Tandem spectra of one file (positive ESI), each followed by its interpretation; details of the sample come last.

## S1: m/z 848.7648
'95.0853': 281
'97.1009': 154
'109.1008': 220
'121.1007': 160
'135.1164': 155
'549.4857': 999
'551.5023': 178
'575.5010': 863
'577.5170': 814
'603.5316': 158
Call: Lipid: TG 50:2 (C53H98O6, [M+NH4]+). Only the total of carbons and double bonds is known. Eluted at 70.7 min.
Annotated peaks: m/z 95.0853 C7H11+; m/z 97.1009 C7H13+; m/z 109.1008 C8H13+; m/z 121.1007 C9H13+; m/z 135.1164 C10H15+; m/z 549.4857 C35H65O4+; m/z 551.5023 C35H67O4+; m/z 575.5010 C37H67O4+; m/z 577.5170 C37H69O4+; m/z 603.5316 C39H71O4+

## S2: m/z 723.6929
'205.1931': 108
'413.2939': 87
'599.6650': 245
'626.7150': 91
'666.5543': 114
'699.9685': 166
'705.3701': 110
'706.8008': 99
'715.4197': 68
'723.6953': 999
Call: No confident match or formula. Eluted at 70.9 min.

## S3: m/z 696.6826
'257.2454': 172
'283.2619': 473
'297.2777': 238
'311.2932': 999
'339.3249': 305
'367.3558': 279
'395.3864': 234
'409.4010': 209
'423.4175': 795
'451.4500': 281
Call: Likely formula C44H86O4 ([M+NH4]+, ion C44H90NO4+). (p = 0.94). Eluted at 71.2 min.
Annotated peaks: m/z 283.2619 C18H35O2+; m/z 297.2777 C19H37O2+; m/z 311.2932 C20H39O2+; m/z 339.3249 C22H43O2+; m/z 367.3558 C24H47O2+; m/z 395.3864 C26H51O2+; m/z 409.4010 C27H53O2+; m/z 423.4175 C28H55O2+; m/z 451.4500 C30H59O2+

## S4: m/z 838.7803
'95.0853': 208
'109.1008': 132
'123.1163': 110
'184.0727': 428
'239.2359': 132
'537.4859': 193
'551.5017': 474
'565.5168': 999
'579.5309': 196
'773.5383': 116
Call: Level 3: TG 49:0 | C52H100O6 | [M+NH4]+. Eluted at 71.7 min.
Annotated peaks: m/z 95.0853 C7H11+; m/z 109.1008 C8H13+; m/z 123.1163 C9H15+; m/z 239.2359 C16H31O+; m/z 537.4859 C34H65O4+; m/z 551.5017 C35H67O4+; m/z 565.5168 C36H69O4+; m/z 579.5309 C37H71O4+

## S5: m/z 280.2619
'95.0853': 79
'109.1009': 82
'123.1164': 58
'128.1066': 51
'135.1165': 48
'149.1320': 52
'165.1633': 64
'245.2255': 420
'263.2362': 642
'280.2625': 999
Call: Ion formula C18H34NO+; adduct and structure open. Class: Fatty Acyls. (p = 1.00). Eluted at 71.9 min.
Annotated peaks: m/z 95.0853 C7H11+; m/z 109.1009 C8H13+; m/z 123.1164 C9H15+; m/z 128.1066 C7H14NO+; m/z 135.1165 C10H15+; m/z 149.1320 C11H17+; m/z 165.1633 C12H21+; m/z 245.2255 C18H29+ (H2O + NH3 lost); m/z 263.2362 C18H31O+ (NH3 lost); m/z 280.2625 C18H34NO+ (precursor)

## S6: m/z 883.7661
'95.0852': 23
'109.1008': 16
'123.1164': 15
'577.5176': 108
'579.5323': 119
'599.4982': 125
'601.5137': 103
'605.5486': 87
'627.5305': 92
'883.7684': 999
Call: Likely formula C55H104O6 ([M+Na]+, ion C55H104NaO6+). Class: Glycerolipids. (p = 0.96). Eluted at 72.3 min.
Annotated peaks: m/z 95.0852 C7H11+; m/z 109.1008 C8H13+; m/z 123.1164 C9H15+; m/z 599.4982 C37H68NaO4+; m/z 601.5137 C37H70NaO4+; m/z 627.5305 C39H72NaO4+; m/z 883.7684 C55H104NaO6+ (precursor)

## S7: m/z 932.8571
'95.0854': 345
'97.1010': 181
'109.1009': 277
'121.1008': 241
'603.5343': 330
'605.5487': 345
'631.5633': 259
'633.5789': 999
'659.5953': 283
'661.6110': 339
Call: Lipid: TG 56:2 (C59H110O6, [M+NH4]+). Eluted at 72.9 min.
Annotated peaks: m/z 95.0854 C7H11+; m/z 97.1010 C7H13+; m/z 109.1009 C8H13+; m/z 121.1008 C9H13+; m/z 603.5343 C39H71O4+; m/z 605.5487 C39H73O4+; m/z 631.5633 C41H75O4+; m/z 633.5789 C41H77O4+; m/z 659.5953 C43H79O4+; m/z 661.6110 C43H81O4+

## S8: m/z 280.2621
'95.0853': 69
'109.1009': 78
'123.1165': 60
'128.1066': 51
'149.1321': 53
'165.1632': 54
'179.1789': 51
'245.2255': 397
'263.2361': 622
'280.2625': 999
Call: Ion formula C18H34NO+; adduct and structure open. Class: Fatty Acyls. (p = 1.00). Eluted at 73.0 min.
Annotated peaks: m/z 95.0853 C7H11+; m/z 109.1009 C8H13+; m/z 123.1165 C9H15+; m/z 128.1066 C7H14NO+; m/z 149.1321 C11H17+; m/z 165.1632 C12H21+; m/z 179.1789 C13H23+; m/z 245.2255 C18H29+ (H2O + NH3 lost); m/z 263.2361 C18H31O+ (NH3 lost); m/z 280.2625 C18H34NO+ (precursor)

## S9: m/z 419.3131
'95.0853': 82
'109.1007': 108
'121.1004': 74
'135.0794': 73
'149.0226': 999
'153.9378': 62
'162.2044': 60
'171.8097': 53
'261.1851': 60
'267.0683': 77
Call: Likely formula C26H42O4 ([M+H]+, ion C26H43O4+). Class: Benzene and substituted derivatives. (p = 0.95). Eluted at 73.4 min.
Annotated peaks: m/z 95.0853 C7H11+; m/z 109.1007 C8H13+; m/z 121.1004 C9H13+; m/z 135.0794 C9H11O+; m/z 149.0226 C8H5O3+; m/z 261.1851 C17H25O2+
Candidates for C26H42O4 [M+H]+, with the chance of each: Diisononyl phthalate, CC(C)CCCCCCOC(=O)c1ccccc1C(=O)OCCCCCCC(C)C (15%); Octyl decyl phthalate, CCCCCCCCCCOC(=O)c1ccccc1C(=O)OCCCCCCCC (3%); none of these (82%)

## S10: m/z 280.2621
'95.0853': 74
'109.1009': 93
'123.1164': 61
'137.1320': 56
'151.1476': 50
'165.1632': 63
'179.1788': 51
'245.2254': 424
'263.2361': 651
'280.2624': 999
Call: Ion formula C18H34NO+; adduct and structure open. Class: Fatty Acyls. (p = 1.00). Eluted at 74.1 min.
Annotated peaks: m/z 95.0853 C7H11+; m/z 109.1009 C8H13+; m/z 123.1164 C9H15+; m/z 137.1320 C10H17+; m/z 151.1476 C11H19+; m/z 165.1632 C12H21+; m/z 179.1788 C13H23+; m/z 245.2254 C18H29+ (H2O + NH3 lost); m/z 263.2361 C18H31O+ (NH3 lost); m/z 280.2624 C18H34NO+ (precursor)

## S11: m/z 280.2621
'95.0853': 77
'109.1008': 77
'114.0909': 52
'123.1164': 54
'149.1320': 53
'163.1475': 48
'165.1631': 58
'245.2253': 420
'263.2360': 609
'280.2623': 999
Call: Ion formula C18H34NO+; adduct and structure open. Class: Fatty Acyls. (p = 1.00). Eluted at 75.2 min.
Annotated peaks: m/z 95.0853 C7H11+; m/z 109.1008 C8H13+; m/z 114.0909 C6H12NO+; m/z 123.1164 C9H15+; m/z 149.1320 C11H17+; m/z 163.1475 C12H19+; m/z 165.1631 C12H21+; m/z 245.2253 C18H29+ (H2O + NH3 lost); m/z 263.2360 C18H31O+ (NH3 lost); m/z 280.2623 C18H34NO+ (precursor)

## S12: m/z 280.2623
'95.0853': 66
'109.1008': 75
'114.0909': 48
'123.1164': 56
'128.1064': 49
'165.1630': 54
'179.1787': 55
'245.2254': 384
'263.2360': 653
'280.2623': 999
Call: Ion formula C18H34NO+; adduct and structure open. Class: Fatty Acyls. (p = 1.00). Eluted at 76.3 min.
Annotated peaks: m/z 95.0853 C7H11+; m/z 109.1008 C8H13+; m/z 114.0909 C6H12NO+; m/z 123.1164 C9H15+; m/z 128.1064 C7H14NO+; m/z 165.1630 C12H21+; m/z 179.1787 C13H23+; m/z 245.2254 C18H29+ (H2O + NH3 lost); m/z 263.2360 C18H31O+ (NH3 lost); m/z 280.2623 C18H34NO+ (precursor)

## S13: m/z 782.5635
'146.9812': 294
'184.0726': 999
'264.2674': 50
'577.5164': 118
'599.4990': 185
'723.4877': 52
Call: Ion formula C42H82NNaO8P+; adduct and structure open. Class: Glycerophospholipids. (p = 0.97). Eluted at 77.3 min.
Annotated peaks: m/z 146.9812 C2H5NaO4P+; m/z 264.2674 C18H34N+

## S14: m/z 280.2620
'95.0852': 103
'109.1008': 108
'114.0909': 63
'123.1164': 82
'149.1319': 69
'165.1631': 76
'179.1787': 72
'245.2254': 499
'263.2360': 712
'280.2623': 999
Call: Ion formula C18H34NO+; adduct and structure open. Class: Fatty Acyls. (p = 1.00). Eluted at 77.5 min.
Annotated peaks: m/z 95.0852 C7H11+; m/z 109.1008 C8H13+; m/z 114.0909 C6H12NO+; m/z 123.1164 C9H15+; m/z 149.1319 C11H17+; m/z 165.1631 C12H21+; m/z 179.1787 C13H23+; m/z 245.2254 C18H29+ (H2O + NH3 lost); m/z 263.2360 C18H31O+ (NH3 lost); m/z 280.2623 C18H34NO+ (precursor)

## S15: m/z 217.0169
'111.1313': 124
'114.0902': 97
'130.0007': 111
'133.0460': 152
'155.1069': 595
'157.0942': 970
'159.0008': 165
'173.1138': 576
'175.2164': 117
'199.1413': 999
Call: No annotation. Eluted at 77.8 min.

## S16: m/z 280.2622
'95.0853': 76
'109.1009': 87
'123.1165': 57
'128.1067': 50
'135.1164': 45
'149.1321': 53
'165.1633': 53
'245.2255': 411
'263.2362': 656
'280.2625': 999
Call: Ion formula C18H34NO+; adduct and structure open. Class: Fatty Acyls. (p = 1.00). Eluted at 78.6 min.
Annotated peaks: m/z 95.0853 C7H11+; m/z 109.1009 C8H13+; m/z 123.1165 C9H15+; m/z 128.1067 C7H14NO+; m/z 135.1164 C10H15+; m/z 149.1321 C11H17+; m/z 165.1633 C12H21+; m/z 245.2255 C18H29+ (H2O + NH3 lost); m/z 263.2362 C18H31O+ (NH3 lost); m/z 280.2625 C18H34NO+ (precursor)

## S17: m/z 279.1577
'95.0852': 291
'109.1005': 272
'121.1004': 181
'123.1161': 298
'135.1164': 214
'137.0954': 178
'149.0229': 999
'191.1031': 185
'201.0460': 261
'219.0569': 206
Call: Likely formula C16H22O4 ([M+H]+, ion C16H23O4+). Class: Benzene and substituted derivatives. (p = 0.95). Eluted at 78.7 min.
Annotated peaks: m/z 95.0852 C7H11+; m/z 109.1005 C8H13+; m/z 121.1004 C9H13+; m/z 123.1161 C9H15+; m/z 135.1164 C10H15+; m/z 137.0954 C9H13O+; m/z 149.0229 C8H5O3+
Candidates for C16H22O4 [M+H]+, with the chance of each: Dibutyl phthalate, CCCCOC(=O)c1ccccc1C(=O)OCCCC (30%); Diisobutyl phthalate, CC(C)COC(=O)c1ccccc1C(=O)OCC(C)C (5%); none of these (65%)

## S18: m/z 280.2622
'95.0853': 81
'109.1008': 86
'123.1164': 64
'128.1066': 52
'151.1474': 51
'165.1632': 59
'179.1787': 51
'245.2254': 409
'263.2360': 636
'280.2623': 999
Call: Ion formula C18H34NO+; adduct and structure open. Class: Fatty Acyls. (p = 1.00). Eluted at 80.9 min.
Annotated peaks: m/z 95.0853 C7H11+; m/z 109.1008 C8H13+; m/z 123.1164 C9H15+; m/z 128.1066 C7H14NO+; m/z 151.1474 C11H19+; m/z 165.1632 C12H21+; m/z 179.1787 C13H23+; m/z 245.2254 C18H29+ (H2O + NH3 lost); m/z 263.2360 C18H31O+ (NH3 lost); m/z 280.2623 C18H34NO+ (precursor)

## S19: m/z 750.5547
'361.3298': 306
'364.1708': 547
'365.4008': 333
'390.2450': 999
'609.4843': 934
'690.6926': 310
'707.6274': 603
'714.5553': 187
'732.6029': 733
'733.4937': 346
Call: Not annotated. Eluted at 81.3 min.

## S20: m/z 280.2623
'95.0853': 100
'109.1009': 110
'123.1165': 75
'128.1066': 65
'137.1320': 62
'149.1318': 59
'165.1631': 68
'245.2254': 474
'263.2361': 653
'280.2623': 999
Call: Ion formula C18H34NO+; adduct and structure open. Class: Fatty Acyls. (p = 1.00). Eluted at 83.1 min.
Annotated peaks: m/z 95.0853 C7H11+; m/z 109.1009 C8H13+; m/z 123.1165 C9H15+; m/z 128.1066 C7H14NO+; m/z 137.1320 C10H17+; m/z 149.1318 C11H17+; m/z 165.1631 C12H21+; m/z 245.2254 C18H29+ (H2O + NH3 lost); m/z 263.2361 C18H31O+ (NH3 lost); m/z 280.2623 C18H34NO+ (precursor)

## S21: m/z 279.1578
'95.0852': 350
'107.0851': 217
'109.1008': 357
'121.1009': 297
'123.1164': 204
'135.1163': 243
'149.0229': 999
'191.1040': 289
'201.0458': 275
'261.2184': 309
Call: Likely formula C16H22O4 ([M+H]+, ion C16H23O4+). Class: Benzene and substituted derivatives. (p = 0.92). Eluted at 83.2 min.
Annotated peaks: m/z 95.0852 C7H11+; m/z 107.0851 C8H11+; m/z 109.1008 C8H13+; m/z 121.1009 C9H13+; m/z 123.1164 C9H15+; m/z 135.1163 C10H15+; m/z 149.0229 C8H5O3+
Candidates for C16H22O4 [M+H]+, with the chance of each: Dibutyl phthalate, CCCCOC(=O)c1ccccc1C(=O)OCCCC (30%); Diisobutyl phthalate, CC(C)COC(=O)c1ccccc1C(=O)OCC(C)C (5%); none of these (65%)

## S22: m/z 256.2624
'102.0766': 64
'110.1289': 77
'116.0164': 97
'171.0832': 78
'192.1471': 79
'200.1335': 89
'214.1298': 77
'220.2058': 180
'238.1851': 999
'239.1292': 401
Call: No annotation. Eluted at 83.3 min.

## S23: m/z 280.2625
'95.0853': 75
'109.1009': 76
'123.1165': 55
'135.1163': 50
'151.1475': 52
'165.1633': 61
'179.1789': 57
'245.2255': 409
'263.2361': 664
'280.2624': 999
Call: Ion formula C18H34NO+; adduct and structure open. Class: Fatty Acyls. (p = 1.00). Eluted at 84.2 min.
Annotated peaks: m/z 95.0853 C7H11+; m/z 109.1009 C8H13+; m/z 123.1165 C9H15+; m/z 135.1163 C10H15+; m/z 151.1475 C11H19+; m/z 165.1633 C12H21+; m/z 179.1789 C13H23+; m/z 245.2255 C18H29+ (H2O + NH3 lost); m/z 263.2361 C18H31O+ (NH3 lost); m/z 280.2624 C18H34NO+ (precursor)

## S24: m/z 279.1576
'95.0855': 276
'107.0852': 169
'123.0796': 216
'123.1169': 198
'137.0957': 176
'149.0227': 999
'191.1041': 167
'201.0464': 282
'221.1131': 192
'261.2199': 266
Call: Likely formula C16H22O4 ([M+H]+, ion C16H23O4+). Class: Benzene and substituted derivatives. (p = 0.94). Eluted at 85.4 min.
Annotated peaks: m/z 95.0855 C7H11+; m/z 107.0852 C8H11+; m/z 123.0796 C8H11O+; m/z 123.1169 C9H15+; m/z 137.0957 C9H13O+; m/z 149.0227 C8H5O3+
Candidates for C16H22O4 [M+H]+, with the chance of each: Dibutyl phthalate, CCCCOC(=O)c1ccccc1C(=O)OCCCC (30%); Diisobutyl phthalate, CC(C)COC(=O)c1ccccc1C(=O)OCC(C)C (5%); none of these (65%)

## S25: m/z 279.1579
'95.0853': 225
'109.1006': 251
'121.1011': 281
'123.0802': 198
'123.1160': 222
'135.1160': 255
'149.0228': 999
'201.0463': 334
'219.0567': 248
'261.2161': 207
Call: Ion formula C16H23O4+; adduct and structure open. Class: Benzene and substituted derivatives. (p = 0.99). Eluted at 86.5 min.
Annotated peaks: m/z 95.0853 C7H11+; m/z 109.1006 C8H13+; m/z 121.1011 C9H13+; m/z 123.0802 C8H11O+; m/z 123.1160 C9H15+; m/z 135.1160 C10H15+; m/z 149.0228 C8H5O3+

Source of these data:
Organism: Mus musculus
Acquired on: LTQ Orbitrap Velos
Sample metadata: time: 4 days; material: brain cortex; extract: MPLEx chloroform/methanol, lipid phase; method: LC-MS/MS lipidomics, positive mode, C18 150 mm; strain: C57BL/6J; treatment: mock (PBS)
Study: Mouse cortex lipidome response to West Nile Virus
Tags: omics, lipidomics, WNV
